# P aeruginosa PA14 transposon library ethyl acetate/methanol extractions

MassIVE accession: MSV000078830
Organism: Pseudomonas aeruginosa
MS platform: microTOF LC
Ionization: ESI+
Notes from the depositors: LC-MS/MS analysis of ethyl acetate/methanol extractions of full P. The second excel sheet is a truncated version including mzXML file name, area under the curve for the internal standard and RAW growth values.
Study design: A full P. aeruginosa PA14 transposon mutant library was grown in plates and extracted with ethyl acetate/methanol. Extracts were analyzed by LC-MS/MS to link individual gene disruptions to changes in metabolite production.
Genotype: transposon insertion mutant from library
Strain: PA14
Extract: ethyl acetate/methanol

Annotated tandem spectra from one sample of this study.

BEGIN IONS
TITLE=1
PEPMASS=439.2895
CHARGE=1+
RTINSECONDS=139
360.1925 9
327.2074 13 C20H27N2O2+
326.2075 98
324.2245 10 C17H30N3O3+
245.1311 8
230.1546 32 C15H20NO+
229.1552 99 C11H21N2O3+
213.1220 29 C10H17N2O3+
212.0920 11 C10H14NO4+
211.1453 100 C11H19N2O2+
200.1362 14
195.1183 9 C15H15+
184.1510 15
183.1480 88 C10H19N2O+
167.1555 8 C10H19N2+
126.0527 8
116.0730 16
114.0922 16 C6H12NO+
98.0597 12 C5H8NO+
86.0975 66 C5H12N+
84.0860 7
70.0668 38 C4H8N+
END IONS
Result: C22H39N4O5+; most likely C22H38N4O5 as [M+H]+. No structure assigned. Class: Polypeptides. Confidence 0.94.
Ranked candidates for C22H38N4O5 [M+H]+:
  CC(C)CC(N)C(=O)N1CCCC1C(=O)N1CCCC1C(=O)NC(CC(C)C)C(=O)O, p=0.12
  CCC(C)C(NC(=O)C1CCCN1C(=O)C1CCCN1C(=O)C(N)CC(C)C)C(=O)O (in silico), p=0.07
  CCC(C)C(N)C(=O)N1CCCC1C(=O)N1CCCC1C(=O)NC(C(=O)O)C(C)CC (in silico), p=0.04
  none of these, p=0.77

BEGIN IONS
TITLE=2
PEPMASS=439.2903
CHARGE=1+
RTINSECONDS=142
395.8173 5
327.2157 17
326.2061 45 C16H28N3O4+
324.2187 11 C18H30NO4+
241.0760 5
230.1526 15 C15H20NO+
229.1572 65
217.1204 8
214.1332 6
213.1270 14 C15H17O+
212.1496 11
211.1447 86 C11H19N2O2+
209.0891 5 C5H13N4O5+
201.1266 7 C14H17O+
184.1532 8
183.1482 100 C10H19N2O+
181.0809 5 C5H13N2O5+
126.0548 8 C6H8NO2+
116.0714 7 C5H10NO2+
98.0615 7 C5H8NO+
86.0952 9 C5H12N+
70.0672 15
END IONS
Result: C22H39N4O5+; most likely C22H38N4O5 as [M+H]+. No structure assigned. Class: Polypeptides. Confidence 0.94.
Ranked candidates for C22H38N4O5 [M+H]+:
  CC(C)CC(N)C(=O)N1CCCC1C(=O)N1CCCC1C(=O)NC(CC(C)C)C(=O)O, p=0.09
  CCC(C)C(N)C(=O)N1CCCC1C(=O)N1CCCC1C(=O)NC(CC(C)C)C(=O)O (in silico), p=0.07
  CCC(C)C(NC(=O)C1CCCN1C(=O)C1CCCN1C(=O)C(N)CC(C)C)C(=O)O (in silico), p=0.04
  CCC(C)C(N)C(=O)N1CCCC1C(=O)N1CCCC1C(=O)NC(C(=O)O)C(C)CC (in silico), p=0.04
  none of these, p=0.76

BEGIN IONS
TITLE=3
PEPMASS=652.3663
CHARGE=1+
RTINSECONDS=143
634.3546 8 C30H48N7O8+ (H2O lost)
427.2461 7
340.1932 6
339.1987 22
322.1771 7
321.1938 6
315.1794 7
314.1705 100
310.2137 5
294.1762 8 C10H24N5O5+
278.0957 5
276.1705 11 C15H22N3O2+
244.1284 16
234.1200 5 C7H16N5O4+
230.1122 8
226.1142 6 C5H16N5O5+
218.1132 5
217.1175 39
215.1387 5 C10H19N2O3+
211.1472 7 C16H19+
208.1048 18 C5H14N5O4+
181.0981 14 C9H13N2O2+
END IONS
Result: C30H50N7O9+; most likely C30H49N7O9 as [M+H]+. No structure assigned. Class: Polypeptides. Confidence 0.92.
Ranked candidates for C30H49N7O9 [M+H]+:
  CC(C)CC(NC(=O)C1CCCN1C(=O)C(N)CCC(N)=O)C(=O)N1CCCC1C(=O)N1CCCC1C(=O)NC(C(=O)O)C(C)O (in silico), p=0.08
  CCC(C)C(NC(=O)C1CCCN1C(=O)C(N)CCC(N)=O)C(=O)N1CCCC1C(=O)N1CCCC1C(=O)NC(C(=O)O)C(C)O (in silico), p=0.04
  none of these, p=0.88

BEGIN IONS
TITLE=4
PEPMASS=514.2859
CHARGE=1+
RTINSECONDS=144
415.2159 2
328.2222 1
284.1220 3
241.1182 2
230.1580 6
229.1550 100 C11H21N2O3+
215.1349 1
213.1097 1
189.0816 1
187.0716 15 C7H11N2O4+
183.1499 2
159.0784 11
70.0646 5 C4H8N+
END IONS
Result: Composition C23H40N5O8+; not identified further. Confidence 0.99.

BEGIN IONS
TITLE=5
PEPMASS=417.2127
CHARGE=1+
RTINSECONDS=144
400.1918 5
302.1557 8
301.3638 3
289.0003 3
282.1604 4 C17H20N3O+
280.1617 4
274.1529 6 C15H20N3O2+
263.1399 6
256.1398 4
233.0873 5 C7H13N4O5+
229.1488 6
217.1326 14 C13H17N2O+
216.1229 5 C10H18NO4+
212.0861 4
202.1022 4
155.0820 100 C7H11N2O2+
143.1104 4
127.0870 77 C6H11N2O+
120.0795 5 C8H10N+
116.0745 12
92.0573 3
70.0657 11 C4H8N+
END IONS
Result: C21H29N4O5+; most likely C21H28N4O5 as [M+H]+. No structure assigned. Class: Polypeptides. Confidence 0.94.
Ranked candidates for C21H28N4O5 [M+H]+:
  NCC(=O)N1CCCC1C(=O)NC(Cc1ccccc1)C(=O)N1CCCC1C(=O)O (in silico), p=0.21
  none of these, p=0.79

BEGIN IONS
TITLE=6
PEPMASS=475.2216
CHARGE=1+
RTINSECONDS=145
440.1756 2
418.8036 2
376.1781 4
263.1410 3
247.0757 3
230.1572 7
229.1558 100 C11H21N2O3+
229.0630 2
220.0836 3
219.0774 22
195.1182 2
193.1377 2
186.0813 2
183.1456 4
181.0981 2
172.0816 4
171.0744 18 C7H11N2O3+
159.0592 4 C6H11N2OS+
158.0289 2
126.0527 3
86.0908 2
70.0659 6 C4H8N+
END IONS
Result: C20H35N4O7S+; most likely C20H34N4O7S as [M+H]+. No structure assigned. Confidence 0.95.
Ranked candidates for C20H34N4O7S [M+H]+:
  CCC(C)C(NC(=O)C1CCCN1C(=O)C(CCSC)NC(=O)C(N)CC(=O)O)C(=O)O (in silico), p=0.10
  CSCCC(NC(=O)C(N)CC(=O)O)C(=O)N1CCCC1C(=O)NC(CC(C)C)C(=O)O (in silico), p=0.04
  none of these, p=0.86

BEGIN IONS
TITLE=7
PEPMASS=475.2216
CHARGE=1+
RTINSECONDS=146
318.6574 1
249.0792 1
247.0744 2
230.1574 11
229.1551 100 C11H21N2O3+
229.0698 2
220.0858 2
219.0815 19
201.0766 1
183.1496 6 C10H19N2O+
181.0963 2
173.0832 1
172.0824 2
171.0767 41 C7H11N2O3+
159.0634 4
154.0514 2
153.0661 5 C7H9N2O2+
127.0613 1
126.0548 3
120.0784 2
104.0537 3
70.0663 9 C4H8N+
END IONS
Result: Composition C20H35N4O7S+; not identified further. Confidence 0.99.

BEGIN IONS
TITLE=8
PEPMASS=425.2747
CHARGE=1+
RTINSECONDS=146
312.1924 13
310.2193 13
301.2426 4
282.2111 4
266.1832 4
229.1523 4
215.1382 16 C10H19N2O3+
213.1288 4 C15H17O+
211.1447 100 C11H19N2O2+
200.1115 4
197.1282 56 C10H17N2O2+
195.1136 4
184.1501 5
183.1500 53 C10H19N2O+
170.1272 6 C8H16N3O+
169.1348 43 C9H17N2O+
167.1640 4
166.1190 4
116.0734 6
86.1017 4
72.0818 4
70.0650 6 C4H8N+
END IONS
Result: C21H37N4O5+; most likely C21H36N4O5 as [M+H]+. No structure assigned. Confidence 0.90.

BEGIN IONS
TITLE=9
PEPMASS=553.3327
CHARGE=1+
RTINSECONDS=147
553.3340 10 C26H45N6O7+ precursor
536.3030 5 C26H42N5O7+ (NH3 lost)
440.2500 15
423.2218 4 C20H31N4O6+
343.2004 10
326.1853 8 C14H24N5O4+
325.1863 21
310.1548 4
309.1449 15 C15H21N2O5+
308.1610 7 C15H22N3O4+
307.1758 4
267.1326 7
244.1284 9 C10H18N3O4+
239.1387 4 C12H19N2O3+
230.1560 13
229.1551 100 C11H21N2O3+
212.1022 24 C9H14N3O3+
211.1442 16 C11H19N2O2+
195.0783 6
184.1099 5
183.1497 13 C10H19N2O+
167.0811 8 C8H11N2O2+
END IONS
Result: C26H45N6O7+; most likely C26H44N6O7 as [M+H]+. No structure assigned. Confidence 0.98.

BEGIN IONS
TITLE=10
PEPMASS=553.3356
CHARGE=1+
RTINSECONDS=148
553.3356 11 C26H45N6O7+ precursor
441.2540 4
440.2503 18
423.2241 3
343.1985 11
326.1794 7
325.1875 20 C15H25N4O4+
309.1461 14 C15H21N2O5+
308.1619 6 C15H22N3O4+
307.1769 3
267.1347 6
239.1397 6 C12H19N2O3+
230.1567 12
229.1566 100
213.1048 4
212.1031 38 C9H14N3O3+
211.1440 13 C11H19N2O2+
195.0773 5 C9H11N2O3+
184.1096 7
183.1501 10 C10H19N2O+
167.0802 7
70.0664 6 C4H8N+
END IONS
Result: C26H45N6O7+; most likely C26H44N6O7 as [M+H]+. No structure assigned. Confidence 1.00.

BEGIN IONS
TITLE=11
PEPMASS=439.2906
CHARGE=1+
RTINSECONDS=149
342.1471 2
327.2107 10
326.2075 51
325.2333 2
324.2261 3
296.2316 2
277.1827 2
255.1697 3
230.1582 11
229.1562 100
212.1494 7
211.1453 61 C11H19N2O2+
210.0861 2
203.1141 2
195.1105 5
184.1560 8
183.1505 49 C10H19N2O+
132.0992 2
126.0562 2
116.0710 7 C5H10NO2+
86.0974 10 C5H12N+
70.0664 8 C4H8N+
END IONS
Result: C22H39N4O5+; most likely C22H38N4O5 as [M+H]+. No structure assigned. Class: Polypeptides. Confidence 0.97.
Ranked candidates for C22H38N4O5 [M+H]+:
  CC(C)CC(N)C(=O)N1CCCC1C(=O)N1CCCC1C(=O)NC(CC(C)C)C(=O)O, p=0.09
  CCC(C)C(N)C(=O)N1CCCC1C(=O)N1CCCC1C(=O)NC(CC(C)C)C(=O)O (in silico), p=0.07
  CCC(C)C(NC(=O)C1CCCN1C(=O)C1CCCN1C(=O)C(N)CC(C)C)C(=O)O (in silico), p=0.04
  CCC(C)C(N)C(=O)N1CCCC1C(=O)N1CCCC1C(=O)NC(C(=O)O)C(C)CC (in silico), p=0.04
  none of these, p=0.76

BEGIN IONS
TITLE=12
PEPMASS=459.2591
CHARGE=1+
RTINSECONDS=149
362.1954 2
361.1933 13
360.1927 74 C19H26N3O4+ (C5H9NO lost)
264.1454 15
263.1388 100 C14H19N2O3+
246.1503 2
244.1343 1
243.1343 1
213.1219 2
212.1485 1
198.1399 2
197.1303 23
195.1119 6 C10H15N2O2+
185.0917 2
170.1394 4
169.1342 25 C9H17N2O+
166.0860 2
141.1349 2
126.0552 6 C6H8NO2+
98.0606 5 C5H8NO+
72.0841 2
70.0659 15 C4H8N+
END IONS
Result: C24H35N4O5+; most likely C24H34N4O5 as [M+H]+. No structure assigned. Class: Polypeptides. Confidence 0.99.
Ranked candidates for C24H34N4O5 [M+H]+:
  CC(C)C(N)C(=O)N1CCCC1C(=O)N1CCCC1C(=O)NC(Cc1ccccc1)C(=O)O (in silico), p=0.23
  none of these, p=0.77
